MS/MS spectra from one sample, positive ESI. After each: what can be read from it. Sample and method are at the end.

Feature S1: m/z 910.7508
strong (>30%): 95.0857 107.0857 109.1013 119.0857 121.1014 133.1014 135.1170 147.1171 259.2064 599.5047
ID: Best ion formula, uncertain: C57H100NO7+. Observed at 7.0 min. Collision energy 30.
Peak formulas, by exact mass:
  95.0857 = C7H11+
  107.0857 = C8H11+
  109.1013 = C8H13+
  119.0857 = C9H11+
  121.1014 = C9H13+
  133.1014 = C10H13+
  135.1170 = C10H15+
  147.1171 = C11H15+
  259.2064 = C18H27O+
  599.5047 = C39H67O4+

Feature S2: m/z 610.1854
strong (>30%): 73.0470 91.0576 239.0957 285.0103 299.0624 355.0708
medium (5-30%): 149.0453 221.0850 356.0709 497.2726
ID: No annotation. Observed at 7.0 min. Collision energy 30.

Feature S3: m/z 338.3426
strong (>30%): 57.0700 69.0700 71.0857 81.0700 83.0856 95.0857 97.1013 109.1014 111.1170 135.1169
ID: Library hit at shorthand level: FA 22:1 amide | C22H43NO | [M+H]+. Observed at 7.0 min. Collision energy 30.
Peak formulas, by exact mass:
  57.0700 = C4H9+
  69.0700 = C5H9+
  71.0857 = C5H11+
  81.0700 = C6H9+
  83.0856 = C6H11+
  95.0857 = C7H11+
  97.1013 = C7H13+
  109.1014 = C8H13+
  111.1170 = C8H15+
  135.1169 = C10H15+

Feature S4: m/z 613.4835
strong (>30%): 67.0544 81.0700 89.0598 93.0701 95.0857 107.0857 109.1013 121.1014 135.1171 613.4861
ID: Composition C39H65O5+; not identified further. Observed at 7.1 min. Collision energy 30.
Peak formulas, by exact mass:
  67.0544 = C5H7+
  81.0700 = C6H9+
  93.0701 = C7H9+
  95.0857 = C7H11+
  107.0857 = C8H11+
  109.1013 = C8H13+
  121.1014 = C9H13+
  135.1171 = C10H15+
  613.4861 = precursor

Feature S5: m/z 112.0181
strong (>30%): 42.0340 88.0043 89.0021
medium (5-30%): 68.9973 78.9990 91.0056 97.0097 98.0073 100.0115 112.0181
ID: Unknown. Observed at 7.1 min. Collision energy 30.

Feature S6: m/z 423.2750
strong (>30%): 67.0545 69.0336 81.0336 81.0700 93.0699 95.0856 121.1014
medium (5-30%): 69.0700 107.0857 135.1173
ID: Composition C24H39O6+; not identified further. Observed at 7.1 min. Collision energy 30.
Peak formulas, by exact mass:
  67.0545 = C5H7+
  69.0336 = C4H5O+
  69.0700 = C5H9+
  81.0336 = C5H5O+
  81.0700 = C6H9+
  93.0699 = C7H9+
  95.0856 = C7H11+
  107.0857 = C8H11+
  121.1014 = C9H13+
  135.1173 = C10H15+

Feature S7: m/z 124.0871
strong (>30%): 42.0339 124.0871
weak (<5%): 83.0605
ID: Ion C6H10N3+, likely [M+H]+ of C6H9N3; structure open. Observed at 7.1 min. Collision energy 30.
Ranked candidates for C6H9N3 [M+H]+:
  2,4,6-trimethyl-1,3,5-triazine, Cc1nc(C)nc(C)n1, p=0.43
  3,3'-Iminobispropanenitrile, N#CCCNCCC#N, p=0.10
  2,5-dimethylpyrimidin-4-amine, Cc1ncc(C)c(N)n1, p=0.03
  none of these, p=0.44
Peak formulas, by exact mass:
  42.0339 = C2H4N+
  83.0605 = C4H7N2+
  124.0871 = precursor

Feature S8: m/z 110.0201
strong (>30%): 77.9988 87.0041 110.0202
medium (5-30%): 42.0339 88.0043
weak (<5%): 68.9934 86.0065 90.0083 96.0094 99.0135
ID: No annotation. Observed at 7.1 min. Collision energy 30.

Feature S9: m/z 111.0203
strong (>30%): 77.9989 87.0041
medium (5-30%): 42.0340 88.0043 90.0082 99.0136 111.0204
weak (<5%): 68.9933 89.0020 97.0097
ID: Unassigned. Observed at 7.1 min. Collision energy 30.

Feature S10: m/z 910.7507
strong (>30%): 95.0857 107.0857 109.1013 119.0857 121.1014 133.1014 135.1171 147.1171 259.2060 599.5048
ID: Best ion formula, uncertain: C57H100NO7+. Observed at 7.1 min. Collision energy 30.
Peak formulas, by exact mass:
  95.0857 = C7H11+
  107.0857 = C8H11+
  109.1013 = C8H13+
  119.0857 = C9H11+
  121.1014 = C9H13+
  133.1014 = C10H13+
  135.1171 = C10H15+
  147.1171 = C11H15+
  259.2060 = C18H27O+
  599.5048 = C39H67O4+

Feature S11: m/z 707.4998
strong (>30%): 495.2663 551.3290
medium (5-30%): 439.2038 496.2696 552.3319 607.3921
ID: Not annotated. Observed at 7.1 min. Collision energy 30.

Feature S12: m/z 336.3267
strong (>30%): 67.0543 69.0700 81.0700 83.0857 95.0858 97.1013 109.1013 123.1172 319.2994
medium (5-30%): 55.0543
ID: Ion C22H42NO+, likely [M+H]+ of C22H41NO; structure open. Observed at 7.1 min. Collision energy 30.
Peak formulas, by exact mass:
  55.0543 = C4H7+
  67.0543 = C5H7+
  69.0700 = C5H9+
  81.0700 = C6H9+
  83.0857 = C6H11+
  95.0858 = C7H11+
  97.1013 = C7H13+
  109.1013 = C8H13+
  123.1172 = C9H15+
  319.2994 = C22H39O+

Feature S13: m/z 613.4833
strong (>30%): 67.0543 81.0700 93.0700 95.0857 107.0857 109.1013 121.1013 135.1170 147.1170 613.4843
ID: Composition C39H65O5+; not identified further. Observed at 7.1 min. Collision energy 30.
Peak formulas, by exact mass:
  67.0543 = C5H7+
  81.0700 = C6H9+
  93.0700 = C7H9+
  95.0857 = C7H11+
  107.0857 = C8H11+
  109.1013 = C8H13+
  121.1013 = C9H13+
  135.1170 = C10H15+
  147.1170 = C11H15+
  613.4843 = precursor

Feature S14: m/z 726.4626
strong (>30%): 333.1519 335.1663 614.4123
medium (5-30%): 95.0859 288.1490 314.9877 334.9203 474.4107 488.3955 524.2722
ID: Unassigned. Observed at 7.1 min. Collision energy 30.

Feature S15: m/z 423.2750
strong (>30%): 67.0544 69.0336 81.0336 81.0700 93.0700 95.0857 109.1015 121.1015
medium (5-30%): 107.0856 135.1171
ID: Composition C24H39O6+; not identified further. Observed at 7.1 min. Collision energy 30.
Peak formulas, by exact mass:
  67.0544 = C5H7+
  69.0336 = C4H5O+
  81.0336 = C5H5O+
  81.0700 = C6H9+
  93.0700 = C7H9+
  95.0857 = C7H11+
  107.0856 = C8H11+
  109.1015 = C8H13+
  121.1015 = C9H13+
  135.1171 = C10H15+

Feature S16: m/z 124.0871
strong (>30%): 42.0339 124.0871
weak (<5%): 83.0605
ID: Ion C6H10N3+, likely [M+H]+ of C6H9N3; structure open. Observed at 7.1 min. Collision energy 30.
Ranked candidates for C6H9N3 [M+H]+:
  2,4,6-trimethyl-1,3,5-triazine, Cc1nc(C)nc(C)n1, p=0.43
  3,3'-Iminobispropanenitrile, N#CCCNCCC#N, p=0.10
  2,5-dimethylpyrimidin-4-amine, Cc1ncc(C)c(N)n1, p=0.03
  none of these, p=0.44
Peak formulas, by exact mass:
  42.0339 = C2H4N+
  83.0605 = C4H7N2+
  124.0871 = precursor

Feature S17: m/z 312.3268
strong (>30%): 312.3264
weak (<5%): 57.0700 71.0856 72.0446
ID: Composition C20H42NO+; not identified further. Observed at 7.2 min. Collision energy 30.
Ranked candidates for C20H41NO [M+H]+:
  Icosanamide, CCCCCCCCCCCCCCCCCCCC(N)=O, p=0.07
  N-ethyl-7-methyl-2-(3-methylhexyl)decanamide, CCCC(C)CCCCC(CCC(C)CCC)C(=O)NCC, p=0.03
  2-(2,2-dimethylhexyl)-N-ethyl-3,3-dimethyloctanamide, CCCCCC(C)(C)C(CC(C)(C)CCCC)C(=O)NCC, p=0.03
  none of these, p=0.87
Peak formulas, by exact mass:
  57.0700 = C4H9+
  71.0856 = C5H11+
  72.0446 = C3H6NO+
  312.3264 = precursor

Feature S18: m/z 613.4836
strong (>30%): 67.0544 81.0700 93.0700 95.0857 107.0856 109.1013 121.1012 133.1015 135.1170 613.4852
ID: Composition C39H65O5+; not identified further. Observed at 7.2 min. Collision energy 30.
Peak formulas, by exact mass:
  67.0544 = C5H7+
  81.0700 = C6H9+
  93.0700 = C7H9+
  95.0857 = C7H11+
  107.0856 = C8H11+
  109.1013 = C8H13+
  121.1012 = C9H13+
  133.1015 = C10H13+
  135.1170 = C10H15+
  613.4852 = precursor

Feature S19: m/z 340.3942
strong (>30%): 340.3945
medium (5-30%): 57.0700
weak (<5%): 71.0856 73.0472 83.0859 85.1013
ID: Composition C23H50N+; not identified further. Observed at 7.2 min. Collision energy 30.
Peak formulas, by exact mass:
  57.0700 = C4H9+
  71.0856 = C5H11+
  83.0859 = C6H11+
  85.1013 = C6H13+
  340.3945 = precursor

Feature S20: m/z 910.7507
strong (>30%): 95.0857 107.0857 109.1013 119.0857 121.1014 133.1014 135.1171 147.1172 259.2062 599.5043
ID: Best ion formula, uncertain: C57H100NO7+. Observed at 7.2 min. Collision energy 30.
Peak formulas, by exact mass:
  95.0857 = C7H11+
  107.0857 = C8H11+
  109.1013 = C8H13+
  119.0857 = C9H11+
  121.1014 = C9H13+
  133.1014 = C10H13+
  135.1171 = C10H15+
  147.1172 = C11H15+
  259.2062 = C18H27O+
  599.5043 = C39H67O4+

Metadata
Organism or sample type: Staphylococcus xylosus
Instrument: Thermo Orbitrap Exploris 120
Material: sterilized milk culture
Treatment: psychrophilic isolate inoculated, 6.5 C for 10 days
Group: psychrophile
Method: positive ion mode
Strain: isolate E63
Run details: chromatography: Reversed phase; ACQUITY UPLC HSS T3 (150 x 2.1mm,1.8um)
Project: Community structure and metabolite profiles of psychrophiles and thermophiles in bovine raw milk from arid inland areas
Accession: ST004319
